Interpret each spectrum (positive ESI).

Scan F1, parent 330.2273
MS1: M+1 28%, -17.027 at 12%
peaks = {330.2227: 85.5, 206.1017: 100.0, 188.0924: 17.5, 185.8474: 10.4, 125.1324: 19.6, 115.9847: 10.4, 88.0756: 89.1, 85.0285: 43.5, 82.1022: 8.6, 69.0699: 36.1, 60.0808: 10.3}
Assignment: Lipid: CAR 10:1;O (C17H31NO5, [M+H]+). Only the carbons, unsaturation and extra oxygens of the chain are known. RT = 1.0 min CE 30.
Annotated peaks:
206.1017 C8H16NO5+
125.1324 C9H17+
88.0756 C4H10NO+
85.0285 C4H5O2+
69.0699 C5H9+
60.0808 C3H10N+

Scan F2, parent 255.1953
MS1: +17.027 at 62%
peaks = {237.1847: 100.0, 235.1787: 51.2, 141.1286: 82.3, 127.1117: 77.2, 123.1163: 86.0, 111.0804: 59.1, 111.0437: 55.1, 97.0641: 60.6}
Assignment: Composition C15H27O3+; not identified further. RT = 1.1 min CE 30.
Annotated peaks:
237.1847 C15H25O2+ loss of H2O
127.1117 C8H15O+
123.1163 C9H15+
111.0804 C7H11O+
111.0437 C6H7O2+
97.0641 C6H9O+

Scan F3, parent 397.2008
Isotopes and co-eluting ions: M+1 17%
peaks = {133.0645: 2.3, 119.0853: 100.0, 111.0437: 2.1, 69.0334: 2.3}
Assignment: Composition C24H29O5+; not identified further. RT = 1.1 min CE 30.
Annotated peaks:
119.0853 C9H11+

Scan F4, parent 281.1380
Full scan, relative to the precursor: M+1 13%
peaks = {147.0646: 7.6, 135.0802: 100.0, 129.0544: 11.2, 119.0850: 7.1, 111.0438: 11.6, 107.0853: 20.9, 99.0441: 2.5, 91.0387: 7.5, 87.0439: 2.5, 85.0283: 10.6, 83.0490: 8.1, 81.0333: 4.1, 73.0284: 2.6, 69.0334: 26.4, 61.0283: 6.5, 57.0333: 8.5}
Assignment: Composition C15H21O5+; not identified further. RT = 1.1 min CE 30.
Candidates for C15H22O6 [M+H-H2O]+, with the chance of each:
Cc1ccc(C2OC(CO)C(O)C(C(O)CO)O2)cc1C, p=0.27
Cc1ccc(C2OCC(O)C(C(O)C(O)CO)O2)cc1C, p=0.09
Cc1ccc(C2OCC(O)C(C(O)C(O)CO)O2)c(C)c1, p=0.07
not listed, p=0.57
Annotated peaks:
147.0646 C6H11O4+
135.0802 C9H11O+
129.0544 C6H9O3+
119.0850 C9H11+
111.0438 C6H7O2+
107.0853 C8H11+
91.0387 C3H7O3+
85.0283 C4H5O2+
83.0490 C5H7O+
81.0333 C5H5O+
69.0334 C4H5O+
61.0283 C2H5O2+
57.0333 C3H5O+

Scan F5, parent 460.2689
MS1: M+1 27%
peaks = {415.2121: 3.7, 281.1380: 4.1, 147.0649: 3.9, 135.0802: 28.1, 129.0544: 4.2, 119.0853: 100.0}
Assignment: Precursor ion composition C26H38NO6+; no structure assigned. RT = 1.1 min CE 30.
Annotated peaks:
281.1380 C15H21O5+
135.0802 C9H11O+
129.0544 C6H9O3+
119.0853 C9H11+

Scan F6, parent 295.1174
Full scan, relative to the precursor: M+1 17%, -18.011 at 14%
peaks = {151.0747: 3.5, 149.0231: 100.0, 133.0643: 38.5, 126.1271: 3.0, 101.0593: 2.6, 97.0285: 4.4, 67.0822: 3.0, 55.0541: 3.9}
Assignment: Tentative composition C15H19O6+. RT = 1.0 min CE 30.
Annotated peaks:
149.0231 C8H5O3+
133.0643 C9H9O+
97.0285 C5H5O2+

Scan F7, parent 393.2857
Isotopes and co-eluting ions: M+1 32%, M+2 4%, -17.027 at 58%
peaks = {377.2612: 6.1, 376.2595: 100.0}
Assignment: Composition C21H37N4O3+; not identified further. RT = 1.0 min CE 30.
Annotated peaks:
376.2595 C21H34N3O3+ loss of NH3

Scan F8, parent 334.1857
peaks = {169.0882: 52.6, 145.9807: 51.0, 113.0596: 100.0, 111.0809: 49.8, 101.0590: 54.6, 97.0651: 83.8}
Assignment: Composition C15H28NO7+; not identified further. RT = 1.1 min CE 30.
Annotated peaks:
169.0882 C12H11N+•
113.0596 C6H9O2+
111.0809 C7H11O+
101.0590 C5H9O2+
97.0651 C6H9O+

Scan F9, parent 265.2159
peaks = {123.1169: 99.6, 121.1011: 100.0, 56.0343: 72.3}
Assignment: Composition C17H29O2+; not identified further. RT = 1.1 min CE 30.
Candidates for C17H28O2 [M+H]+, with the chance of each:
Isolongifolol, acetate, CC(=O)OCC1C2CCC3C2C(C)(C)CCCC13C, p=0.18
not listed, p=0.82
Annotated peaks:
123.1169 C9H15+
121.1011 C9H13+

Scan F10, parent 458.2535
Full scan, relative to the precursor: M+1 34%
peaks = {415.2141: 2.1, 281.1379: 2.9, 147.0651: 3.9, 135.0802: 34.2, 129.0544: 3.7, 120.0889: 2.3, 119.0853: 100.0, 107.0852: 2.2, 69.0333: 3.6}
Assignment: Level 4: C26H36NO6+. RT = 1.1 min CE 30.
Annotated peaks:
135.0802 C9H11O+
119.0853 C9H11+

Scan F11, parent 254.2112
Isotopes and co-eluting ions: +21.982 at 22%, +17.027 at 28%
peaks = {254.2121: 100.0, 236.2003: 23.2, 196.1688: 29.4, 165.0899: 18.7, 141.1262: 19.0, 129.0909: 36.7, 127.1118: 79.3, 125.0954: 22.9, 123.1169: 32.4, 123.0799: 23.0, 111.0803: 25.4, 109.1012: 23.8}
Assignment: Composition C15H28NO2+; not identified further. RT = 1.0 min CE 30.
Annotated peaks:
254.2121 precursor
236.2003 C15H26NO+ loss of H2O
196.1688 C12H22NO+ loss of C3H6O
141.1262 C9H17O+
129.0909 C7H13O2+
127.1118 C8H15O+
125.0954 C8H13O+
123.1169 C9H15+
123.0799 C8H11O+
111.0803 C7H11O+
109.1012 C8H13+

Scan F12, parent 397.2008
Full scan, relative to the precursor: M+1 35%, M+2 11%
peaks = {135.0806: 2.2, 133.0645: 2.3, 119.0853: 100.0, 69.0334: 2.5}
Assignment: Composition C24H29O5+; not identified further. RT = 1.0 min CE 30.
Annotated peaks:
119.0853 C9H11+

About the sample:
Source: Caenorhabditis elegans
MS platform: Thermo Orbitrap ID-X Tribrid
Time: day 1 adult
Genotype: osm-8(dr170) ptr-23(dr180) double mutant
Method: positive mode lipidomics, C18
Material: whole worms (day 1 adults)
Medium: NGM plates with OP50, 51 mM NaCl
Sample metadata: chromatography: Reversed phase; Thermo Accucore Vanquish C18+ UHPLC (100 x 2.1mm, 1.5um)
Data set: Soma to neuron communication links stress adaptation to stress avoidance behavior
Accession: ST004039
